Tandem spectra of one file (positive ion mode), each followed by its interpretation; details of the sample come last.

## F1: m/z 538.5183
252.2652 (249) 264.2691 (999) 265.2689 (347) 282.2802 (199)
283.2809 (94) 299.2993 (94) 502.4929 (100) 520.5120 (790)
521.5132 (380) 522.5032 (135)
Level 3: Cer 18:1;O2/16:0 | C34H67NO3 | [M+H]+. Retention 594 s.
Assigned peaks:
m/z 264.2691 C18H34N+
m/z 282.2802 C18H36NO+

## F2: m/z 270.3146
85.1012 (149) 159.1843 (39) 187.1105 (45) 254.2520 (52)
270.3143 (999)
The ion is C18H40N+. Estimated probability 1.00. Retention 575 s.
Assigned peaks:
m/z 85.1012 C6H13+
m/z 270.3143 precursor

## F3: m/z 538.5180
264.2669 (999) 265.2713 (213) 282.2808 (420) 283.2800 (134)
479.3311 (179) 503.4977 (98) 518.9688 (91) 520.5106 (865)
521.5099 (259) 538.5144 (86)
Lipid: Cer 18:1;O2/16:0 (C34H67NO3, [M+H]+). Double-bond positions are not determined. Retention 595 s.
Assigned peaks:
m/z 264.2669 C18H34N+
m/z 520.5106 C34H66NO2+ (loss of H2O)
m/z 538.5144 precursor

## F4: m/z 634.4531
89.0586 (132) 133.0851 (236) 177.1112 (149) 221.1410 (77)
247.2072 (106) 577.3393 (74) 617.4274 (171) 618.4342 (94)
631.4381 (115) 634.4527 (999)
The ion is C33H64NO10+. Estimated probability 0.95. Retention 385 s.
Assigned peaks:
m/z 89.0586 C4H9O2+
m/z 133.0851 C6H13O3+
m/z 177.1112 C8H17O4+
m/z 221.1410 C13H19NO2+•
m/z 617.4274 C33H61O10+ (loss of NH3)
m/z 634.4527 precursor

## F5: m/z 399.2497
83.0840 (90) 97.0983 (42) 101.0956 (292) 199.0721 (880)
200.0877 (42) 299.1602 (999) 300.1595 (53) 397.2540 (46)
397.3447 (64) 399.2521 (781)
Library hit: Tri(butoxyethyl)phosphate; C18H39O7P; [M+H]+; CCCCOCCOP(=O)(OCCOCCCC)OCCOCCCC. (Organic acids and derivatives > Organic phosphoric acids and derivatives). Retention 545 s.
Assigned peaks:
m/z 101.0956 C6H13O+
m/z 199.0721 C6H16O5P+
m/z 299.1602 C12H28O6P+
m/z 399.2521 precursor

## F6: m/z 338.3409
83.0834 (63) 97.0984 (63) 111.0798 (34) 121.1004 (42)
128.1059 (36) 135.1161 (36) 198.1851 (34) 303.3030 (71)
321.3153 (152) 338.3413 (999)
Likely formula C22H43NO ([M+H]+, ion C22H44NO+). Estimated probability 0.97. Retention 503 s.
Assigned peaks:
m/z 111.0798 C7H11O+
m/z 121.1004 C9H13+
m/z 128.1059 C7H14NO+
m/z 135.1161 C10H15+
m/z 198.1851 C12H24NO+
m/z 303.3030 C22H39+ (loss of H2O + NH3)
m/z 321.3153 C22H41O+ (loss of NH3)
m/z 338.3413 precursor

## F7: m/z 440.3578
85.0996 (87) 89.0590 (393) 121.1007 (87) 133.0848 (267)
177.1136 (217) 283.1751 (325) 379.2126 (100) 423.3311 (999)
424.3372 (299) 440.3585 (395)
The ion is C22H50NO7+. Class: Organooxygen compounds. Estimated probability 0.99. Retention 356 s.
Assigned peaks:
m/z 89.0590 C4H9O2+
m/z 121.1007 C9H13+
m/z 133.0848 C6H13O3+
m/z 177.1136 C11H15NO+•
m/z 283.1751 C12H27O7+
m/z 423.3311 C22H47O7+ (loss of NH3)
m/z 440.3585 precursor

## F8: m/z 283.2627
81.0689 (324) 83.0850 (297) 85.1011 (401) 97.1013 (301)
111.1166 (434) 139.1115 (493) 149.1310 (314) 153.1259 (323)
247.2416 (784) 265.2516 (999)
The ion is C18H35O2+. Estimated probability 1.00. Retention 390 s.
Assigned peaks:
m/z 81.0689 C6H9+
m/z 83.0850 C6H11+
m/z 85.1011 C6H13+
m/z 97.1013 C7H13+
m/z 111.1166 C8H15+
m/z 139.1115 C9H15O+
m/z 247.2416 C18H31+ (loss of 2 H2O)
m/z 265.2516 C18H33O+ (loss of H2O)

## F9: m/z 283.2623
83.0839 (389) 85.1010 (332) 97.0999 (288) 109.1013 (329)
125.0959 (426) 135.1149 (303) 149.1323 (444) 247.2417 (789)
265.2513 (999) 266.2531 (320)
The ion is C18H35O2+. Estimated probability 1.00. Retention 391 s.
Assigned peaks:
m/z 85.1010 C6H13+
m/z 109.1013 C8H13+
m/z 125.0959 C8H13O+
m/z 149.1323 C11H17+
m/z 247.2417 C18H31+ (loss of 2 H2O)
m/z 265.2513 C18H33O+ (loss of H2O)

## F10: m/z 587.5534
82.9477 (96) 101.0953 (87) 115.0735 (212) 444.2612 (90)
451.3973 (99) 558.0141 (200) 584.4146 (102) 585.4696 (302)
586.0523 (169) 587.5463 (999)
Unassigned. Retention 542 s.

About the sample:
Organism: Homo sapiens
MS platform: maXis impact HD
Preparation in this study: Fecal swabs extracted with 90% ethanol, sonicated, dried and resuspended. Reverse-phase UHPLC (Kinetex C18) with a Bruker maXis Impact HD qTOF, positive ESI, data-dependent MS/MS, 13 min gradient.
Material: stool (fecal swab)
Extract: 90% ethanol-water
Method: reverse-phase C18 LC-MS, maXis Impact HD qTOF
Project: American Gut Phase 1 - Metabolomics
Keywords: human, stool, fecal, metabolome
